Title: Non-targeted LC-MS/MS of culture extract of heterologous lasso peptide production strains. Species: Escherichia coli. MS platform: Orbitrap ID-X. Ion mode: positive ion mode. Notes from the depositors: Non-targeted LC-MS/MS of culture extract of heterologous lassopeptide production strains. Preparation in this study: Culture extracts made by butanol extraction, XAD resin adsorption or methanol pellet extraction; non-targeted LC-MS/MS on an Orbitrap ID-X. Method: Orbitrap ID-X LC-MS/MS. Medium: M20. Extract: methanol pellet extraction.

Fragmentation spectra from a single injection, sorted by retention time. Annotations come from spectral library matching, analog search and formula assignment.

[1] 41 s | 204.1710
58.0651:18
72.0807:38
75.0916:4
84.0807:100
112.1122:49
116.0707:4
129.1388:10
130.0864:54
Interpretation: Ion C9H22N3O2+, likely [M+H]+ of C9H21N3O2; structure open.
Fragment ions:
- m/z 58.0651 C3H8N+
- m/z 72.0807 C4H10N+
- m/z 75.0916 C3H11N2+
- m/z 84.0807 C5H10N+
- m/z 112.1122 C7H14N+
- m/z 116.0707 C5H10NO2+
- m/z 129.1388 C7H17N2+
- m/z 130.0864 C6H12NO2+

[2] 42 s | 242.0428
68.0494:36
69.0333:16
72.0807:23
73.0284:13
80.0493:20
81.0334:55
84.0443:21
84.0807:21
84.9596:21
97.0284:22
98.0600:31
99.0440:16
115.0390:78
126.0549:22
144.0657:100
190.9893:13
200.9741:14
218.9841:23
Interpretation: Ion formula C6H13NO7P+; adduct and structure open.
Fragment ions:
- m/z 68.0494 C4H6N+
- m/z 69.0333 C4H5O+
- m/z 72.0807 C4H10N+
- m/z 73.0284 C3H5O2+
- m/z 80.0493 C5H6N+
- m/z 81.0334 C5H5O+
- m/z 84.0443 C4H6NO+
- m/z 84.0807 C5H10N+
- m/z 97.0284 C5H5O2+
- m/z 98.0600 C5H8NO+
- m/z 99.0440 C5H7O2+
- m/z 115.0390 C5H7O3+
- m/z 126.0549 C6H8NO2+
- m/z 144.0657 C6H10NO3+

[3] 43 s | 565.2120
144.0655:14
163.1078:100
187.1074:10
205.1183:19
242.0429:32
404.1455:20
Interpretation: Ion C18H38N4O14P+, likely [M+H]+ of C18H37N4O14P; structure open. Class: Organooxygen compounds.
Fragment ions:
- m/z 144.0655 C6H10NO3+
- m/z 163.1078 C6H15N2O3+
- m/z 187.1074 C8H15N2O3+
- m/z 205.1183 C8H17N2O4+
- m/z 242.0429 C6H13NO7P+
- m/z 404.1455 C17H27NO8P+
Chance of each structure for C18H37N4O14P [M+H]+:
- kanamycin A 3'-phosphate, NCC1OC(OC2C(N)CC(N)C(OC3OC(CO)C(O)C(N)C3O)C2O)C(O)C(OP(=O)(O)O)C1O 21%
- NCC1OC(OC2C(N)CC(N)C(OC3OC(COP(=O)(O)O)C(O)C(N)C3O)C2O)C(O)C(O)C1O 16%
- NCC1OC(OC2C(N)CC(N)C(OC3OC(CO)C(O)C(N)C3OP(=O)(O)O)C2O)C(O)C(O)C1O 5%
- something else 58%

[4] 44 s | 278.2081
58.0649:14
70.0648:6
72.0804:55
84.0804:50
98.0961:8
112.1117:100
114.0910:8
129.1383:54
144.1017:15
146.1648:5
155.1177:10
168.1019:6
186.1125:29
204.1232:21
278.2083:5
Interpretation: Ion C12H28N3O4+, likely [M+H]+ of C12H27N3O4; structure open.
Fragment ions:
- m/z 58.0649 C3H8N+
- m/z 70.0648 C4H8N+
- m/z 72.0804 C4H10N+
- m/z 84.0804 C5H10N+
- m/z 98.0961 C6H12N+
- m/z 112.1117 C7H14N+
- m/z 114.0910 C6H12NO+
- m/z 129.1383 C7H17N2+
- m/z 144.1017 C7H14NO2+
- m/z 146.1648 C7H20N3+
- m/z 168.1019 C9H14NO2+
- m/z 186.1125 C9H16NO3+
- m/z 204.1232 C9H18NO4+
- m/z 278.2083 C12H28N3O4+ (precursor)

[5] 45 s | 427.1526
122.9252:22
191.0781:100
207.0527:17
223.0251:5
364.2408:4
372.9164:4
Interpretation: No confident match or formula.

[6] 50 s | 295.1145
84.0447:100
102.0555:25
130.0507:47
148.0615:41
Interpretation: Ion formula C10H19N2O8+; adduct and structure open. Class: Carboxylic acids and derivatives.
Fragment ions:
- m/z 84.0447 C4H6NO+
- m/z 102.0555 C4H8NO2+
- m/z 130.0507 C5H8NO3+

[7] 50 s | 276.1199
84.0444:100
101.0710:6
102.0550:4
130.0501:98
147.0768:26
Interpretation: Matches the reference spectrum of gamma-Glutamylglutamine. Formula C10H17N3O6, ion [M+H]+, structure NC(=O)CCC(NC(=O)CCC(N)C(=O)O)C(=O)O. Could also be Glu-Gln (NC(=O)CCC(NC(=O)C(N)CCC(=O)O)C(=O)O). Belongs to Carboxylic acids and derivatives.
Fragment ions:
- m/z 84.0444 C4H6NO+
- m/z 101.0710 C4H9N2O+
- m/z 130.0501 C5H8NO3+
- m/z 147.0768 C5H11N2O3+

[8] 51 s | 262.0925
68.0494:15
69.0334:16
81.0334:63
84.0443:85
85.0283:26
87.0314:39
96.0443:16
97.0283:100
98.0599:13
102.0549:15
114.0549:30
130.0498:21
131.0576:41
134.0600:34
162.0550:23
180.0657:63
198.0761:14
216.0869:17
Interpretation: Ion formula C10H16NO7+; adduct and structure open.
Fragment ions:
- m/z 68.0494 C4H6N+
- m/z 69.0334 C4H5O+
- m/z 81.0334 C5H5O+
- m/z 84.0443 C4H6NO+
- m/z 85.0283 C4H5O2+
- m/z 96.0443 C5H6NO+
- m/z 97.0283 C5H5O2+
- m/z 98.0599 C5H8NO+
- m/z 102.0549 C4H8NO2+
- m/z 114.0549 C5H8NO2+
- m/z 130.0498 C5H8NO3+
- m/z 134.0600 C8H8NO+
- m/z 162.0550 C9H8NO2+
- m/z 180.0657 C9H10NO3+
- m/z 198.0761 C9H12NO4+
- m/z 216.0869 C9H14NO5+
Chance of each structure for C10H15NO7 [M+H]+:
- O=C(O)C1CCC(=O)N1CC1(O)OCC(O)C1O (in silico) 7%
- O=C(O)CCC(C(=O)O)N1CC(O)CC1C(=O)O 7%
- O=C(O)C1CCC(=O)N1CC1OC(O)C(O)C1O (in silico) 3%
- something else 83%

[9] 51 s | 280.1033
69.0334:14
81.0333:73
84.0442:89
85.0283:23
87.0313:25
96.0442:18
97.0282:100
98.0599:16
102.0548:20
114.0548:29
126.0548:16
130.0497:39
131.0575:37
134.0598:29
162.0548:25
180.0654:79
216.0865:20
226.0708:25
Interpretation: Ion C10H18NO8+, likely [M+H]+ of C10H17NO8; structure open. Class: Carboxylic acids and derivatives.
Fragment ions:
- m/z 69.0334 C4H5O+
- m/z 81.0333 C5H5O+
- m/z 84.0442 C4H6NO+
- m/z 85.0283 C4H5O2+
- m/z 96.0442 C5H6NO+
- m/z 97.0282 C5H5O2+
- m/z 98.0599 C5H8NO+
- m/z 102.0548 C4H8NO2+
- m/z 114.0548 C5H8NO2+
- m/z 126.0548 C6H8NO2+
- m/z 130.0497 C5H8NO3+
- m/z 134.0598 C8H8NO+
- m/z 162.0548 C9H8NO2+
- m/z 180.0654 C9H10NO3+
- m/z 216.0865 C9H14NO5+
- m/z 226.0708 C10H12NO5+
Chance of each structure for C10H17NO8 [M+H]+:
- O=C(O)CCC(NCC1(O)OCC(O)C1O)C(=O)O (in silico) 7%
- O=C(O)CCC(NCC(=O)C(O)C(O)CO)C(=O)O (in silico) 4%
- NC(CCC(=O)O)C(=O)OCC1OC(O)C(O)C1O 4%
- something else 85%

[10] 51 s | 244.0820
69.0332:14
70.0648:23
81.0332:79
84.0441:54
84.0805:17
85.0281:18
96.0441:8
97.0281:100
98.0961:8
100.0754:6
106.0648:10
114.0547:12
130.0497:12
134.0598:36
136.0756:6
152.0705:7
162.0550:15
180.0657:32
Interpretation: Ion formula C10H14NO6+; adduct and structure open. Class: Carboxylic acids and derivatives.
Fragment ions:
- m/z 69.0332 C4H5O+
- m/z 70.0648 C4H8N+
- m/z 81.0332 C5H5O+
- m/z 84.0441 C4H6NO+
- m/z 84.0805 C5H10N+
- m/z 85.0281 C4H5O2+
- m/z 96.0441 C5H6NO+
- m/z 97.0281 C5H5O2+
- m/z 98.0961 C6H12N+
- m/z 100.0754 C5H10NO+
- m/z 106.0648 C7H8N+
- m/z 114.0547 C5H8NO2+
- m/z 130.0497 C5H8NO3+
- m/z 134.0598 C8H8NO+
- m/z 136.0756 C8H10NO+
- m/z 152.0705 C8H10NO2+
- m/z 162.0550 C9H8NO2+
- m/z 180.0657 C9H10NO3+

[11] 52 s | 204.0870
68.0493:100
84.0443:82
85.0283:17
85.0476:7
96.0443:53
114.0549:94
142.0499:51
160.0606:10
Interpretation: Ion formula C8H14NO5+; adduct and structure open.
Fragment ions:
- m/z 68.0493 C4H6N+
- m/z 84.0443 C4H6NO+
- m/z 85.0283 C4H5O2+
- m/z 96.0443 C5H6NO+
- m/z 114.0549 C5H8NO2+
- m/z 142.0499 C6H8NO3+
- m/z 160.0606 C6H10NO4+

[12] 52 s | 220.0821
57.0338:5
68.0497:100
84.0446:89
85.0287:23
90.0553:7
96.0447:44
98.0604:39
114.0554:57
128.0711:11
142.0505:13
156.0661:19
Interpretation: Ion C8H14NO6+, likely [M+H]+ of C8H13NO6; structure open. Class: Carboxylic acids and derivatives.
Fragment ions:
- m/z 57.0338 C3H5O+
- m/z 68.0497 C4H6N+
- m/z 84.0446 C4H6NO+
- m/z 85.0287 C4H5O2+
- m/z 90.0553 C3H8NO2+
- m/z 96.0447 C5H6NO+
- m/z 98.0604 C5H8NO+
- m/z 114.0554 C5H8NO2+
- m/z 128.0711 C6H10NO2+
- m/z 142.0505 C6H8NO3+
- m/z 156.0661 C7H10NO3+
Chance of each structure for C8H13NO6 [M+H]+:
- 2-[(2-methoxyacetyl)amino]pentanedioic acid, COCC(=O)NC(CCC(=O)O)C(=O)O 37%
- something else 63%

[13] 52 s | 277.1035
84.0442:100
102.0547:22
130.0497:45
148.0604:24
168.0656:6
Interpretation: Neutral formula C10H16N2O7 ([M+H]+); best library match .gamma.-Glutamyl-L-glutamic Acid, SMILES C(CC(=O)O)C(NC(=O)CCC(N)C(=O)O)C(=O)O. Compound class: Organic acids and derivatives / Carboxylic acids and derivatives.
Fragment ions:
- m/z 84.0442 C4H6NO+
- m/z 102.0547 C4H8NO2+
- m/z 130.0497 C5H8NO3+
- m/z 148.0604 C5H10NO4+
- m/z 168.0656 C8H10NO3+

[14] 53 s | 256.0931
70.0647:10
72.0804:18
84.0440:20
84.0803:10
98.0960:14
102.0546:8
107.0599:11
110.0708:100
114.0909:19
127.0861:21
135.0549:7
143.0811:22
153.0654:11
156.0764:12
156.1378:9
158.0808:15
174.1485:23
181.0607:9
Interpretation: Ion C10H14N3O5+, likely [M+H]+ of C10H13N3O5; structure open. Class: Carboxylic acids and derivatives.
Fragment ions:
- m/z 70.0647 C4H8N+
- m/z 72.0804 C4H10N+
- m/z 84.0440 C4H6NO+
- m/z 84.0803 C5H10N+
- m/z 98.0960 C6H12N+
- m/z 102.0546 C4H8NO2+
- m/z 107.0599 C6H7N2+
- m/z 110.0708 C5H8N3+
- m/z 114.0909 C6H12NO+
- m/z 127.0861 C6H11N2O+
- m/z 135.0549 C7H7N2O+
- m/z 143.0811 C6H11N2O2+
- m/z 153.0654 C7H9N2O2+
- m/z 156.0764 C6H10N3O2+
- m/z 158.0808 C7H12NO3+
- m/z 181.0607 C8H9N2O3+

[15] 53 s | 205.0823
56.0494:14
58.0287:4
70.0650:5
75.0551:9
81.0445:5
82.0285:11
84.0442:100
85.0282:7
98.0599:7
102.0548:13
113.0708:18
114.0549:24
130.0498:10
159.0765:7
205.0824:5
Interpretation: Ion C7H13N2O5+, likely [M+H]+ of C7H12N2O5; structure open. Class: Carboxylic acids and derivatives.
Fragment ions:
- m/z 56.0494 C3H6N+
- m/z 58.0287 C2H4NO+
- m/z 70.0650 C4H8N+
- m/z 75.0551 C2H7N2O+
- m/z 81.0445 C4H5N2+
- m/z 82.0285 C4H4NO+
- m/z 84.0442 C4H6NO+
- m/z 85.0282 C4H5O2+
- m/z 98.0599 C5H8NO+
- m/z 102.0548 C4H8NO2+
- m/z 113.0708 C5H9N2O+
- m/z 114.0549 C5H8NO2+
- m/z 130.0498 C5H8NO3+
- m/z 159.0765 C6H11N2O3+
- m/z 205.0824 C7H13N2O5+ (precursor)

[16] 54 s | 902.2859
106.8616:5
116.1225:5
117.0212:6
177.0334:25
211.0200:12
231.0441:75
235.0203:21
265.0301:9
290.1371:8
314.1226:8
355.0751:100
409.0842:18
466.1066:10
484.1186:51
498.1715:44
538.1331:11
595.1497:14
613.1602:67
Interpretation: No annotation.

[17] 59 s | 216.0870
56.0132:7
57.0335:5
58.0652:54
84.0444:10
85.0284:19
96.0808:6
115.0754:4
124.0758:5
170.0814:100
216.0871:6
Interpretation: Ion formula C9H14NO5+; adduct and structure open. Class: Carboxylic acids and derivatives.
Fragment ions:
- m/z 56.0132 C2H2NO+
- m/z 57.0335 C3H5O+
- m/z 58.0652 C3H8N+
- m/z 84.0444 C4H6NO+
- m/z 85.0284 C4H5O2+
- m/z 96.0808 C6H10N+
- m/z 115.0754 C6H11O2+
- m/z 124.0758 C7H10NO+
- m/z 170.0814 C8H12NO3+
- m/z 216.0871 C9H14NO5+ (precursor)

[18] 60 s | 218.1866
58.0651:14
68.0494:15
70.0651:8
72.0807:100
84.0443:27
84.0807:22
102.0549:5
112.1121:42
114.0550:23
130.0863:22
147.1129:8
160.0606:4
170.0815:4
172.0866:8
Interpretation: Ion C10H24N3O2+, likely [M+H]+ of C10H23N3O2; structure open.
Fragment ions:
- m/z 58.0651 C3H8N+
- m/z 68.0494 C4H6N+
- m/z 70.0651 C4H8N+
- m/z 72.0807 C4H10N+
- m/z 84.0443 C4H6NO+
- m/z 84.0807 C5H10N+
- m/z 102.0549 C4H8NO2+
- m/z 112.1121 C7H14N+
- m/z 114.0550 C5H8NO2+
- m/z 130.0863 C6H12NO2+
- m/z 147.1129 C6H15N2O2+

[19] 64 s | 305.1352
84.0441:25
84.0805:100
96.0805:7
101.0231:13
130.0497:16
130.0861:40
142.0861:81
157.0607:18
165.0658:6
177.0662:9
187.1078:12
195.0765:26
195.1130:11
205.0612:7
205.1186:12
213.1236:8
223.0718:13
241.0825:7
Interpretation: Ion C12H21N2O7+, likely [M+H]+ of C12H20N2O7; structure open. Class: Carboxylic acids and derivatives.
Fragment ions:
- m/z 84.0441 C4H6NO+
- m/z 84.0805 C5H10N+
- m/z 96.0805 C6H10N+
- m/z 101.0231 C4H5O3+
- m/z 130.0497 C5H8NO3+
- m/z 130.0861 C6H12NO2+
- m/z 142.0861 C7H12NO2+
- m/z 157.0607 C6H9N2O3+
- m/z 165.0658 C8H9N2O2+
- m/z 177.0662 C9H9N2O2+
- m/z 187.1078 C8H15N2O3+
- m/z 195.0765 C9H11N2O3+
- m/z 195.1130 C10H15N2O2+
- m/z 205.0612 C10H9N2O3+
- m/z 205.1186 C8H17N2O4+
- m/z 213.1236 C10H17N2O3+
- m/z 223.0718 C10H11N2O4+
- m/z 241.0825 C10H13N2O5+

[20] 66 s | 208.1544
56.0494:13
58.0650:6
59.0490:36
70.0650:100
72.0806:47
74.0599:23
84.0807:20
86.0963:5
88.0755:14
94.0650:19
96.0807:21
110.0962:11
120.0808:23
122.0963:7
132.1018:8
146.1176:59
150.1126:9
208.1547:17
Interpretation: Ion formula C9H22NO4+; adduct and structure open.
Fragment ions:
- m/z 56.0494 C3H6N+
- m/z 58.0650 C3H8N+
- m/z 59.0490 C3H7O+
- m/z 70.0650 C4H8N+
- m/z 72.0806 C4H10N+
- m/z 74.0599 C3H8NO+
- m/z 84.0807 C5H10N+
- m/z 86.0963 C5H12N+
- m/z 88.0755 C4H10NO+
- m/z 94.0650 C6H8N+
- m/z 96.0807 C6H10N+
- m/z 110.0962 C7H12N+
- m/z 120.0808 C8H10N+
- m/z 122.0963 C8H12N+
- m/z 132.1018 C6H14NO2+
- m/z 146.1176 C7H16NO2+
- m/z 150.1126 C6H16NO3+
- m/z 208.1547 C9H22NO4+ (precursor)
Chance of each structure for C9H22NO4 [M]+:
- tris(2-hydroxyethyl)-(2-hydroxypropyl)azanium, CC(O)C[N+](CCO)(CCO)CCO 19%
- something else 81%
